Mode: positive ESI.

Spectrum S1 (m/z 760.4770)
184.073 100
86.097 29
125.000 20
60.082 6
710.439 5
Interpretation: No confident match or formula. Collision energy 27.5.

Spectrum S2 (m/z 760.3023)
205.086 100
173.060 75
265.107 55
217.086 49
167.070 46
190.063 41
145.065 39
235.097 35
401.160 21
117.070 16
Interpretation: [M+NH4]+, C34H46O18, COc1cc(C2OCC3C(c4cc(OC)c(OC5OC(CO)C(O)C(O)C5O)c(OC)c4)OCC23)cc(OC)c1OC1OC(CO)C(O)C(O)C1O, Eleutheroside E [level 2] Isomers are not excluded. Class: Lignan glycosides. Collision energy 27.5.
Peak assignments: 401.160: C22H25O7+; 265.107: C14H17O5+; 235.097: C13H15O4+; 217.086: C13H13O3+; 205.086: C12H13O3+; 190.063: C11H10O3+•; 173.060: C11H9O2+; 167.070: C9H11O3+; 145.065: C10H9O+; 117.070: C9H9+

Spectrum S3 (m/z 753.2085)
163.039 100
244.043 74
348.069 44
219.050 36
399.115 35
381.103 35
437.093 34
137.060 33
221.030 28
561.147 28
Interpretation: Tentative composition C30H41O22+. Confidence 0.59. Collision energy 27.5.
Peak assignments: 561.147: C23H29O16+ (C7H12O6 lost); 437.093: C16H21O14+; 399.115: C14H23O13+; 381.103: C14H21O12+; 348.069: C13H16O11+•; 221.030: C7H9O8+; 219.050: C8H11O7+; 163.039: C9H7O3+; 137.060: C8H9O2+

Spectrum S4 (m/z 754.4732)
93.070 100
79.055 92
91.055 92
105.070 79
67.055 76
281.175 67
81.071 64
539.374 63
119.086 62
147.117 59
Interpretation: Formula C40H64O12 ([M+NH4]+), rings plus double bonds: 9. No structure assigned. Collision energy 27.5.
Peak assignments: 281.175: C16H25O4+; 147.117: C11H15+; 119.086: C9H11+; 105.070: C8H9+; 93.070: C7H9+; 91.055: C7H7+; 81.071: C6H9+; 79.055: C6H7+; 67.055: C5H7+

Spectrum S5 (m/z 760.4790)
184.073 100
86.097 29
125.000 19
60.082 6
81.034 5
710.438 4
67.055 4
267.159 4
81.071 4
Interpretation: Unassigned. Collision energy 27.5.

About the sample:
Species named by the depositors: Nyssa sinensis
Acquired on: Q Exactive
Study: Reference metabolome of Nyssa sinensis, several tissues, redundant spectra removed
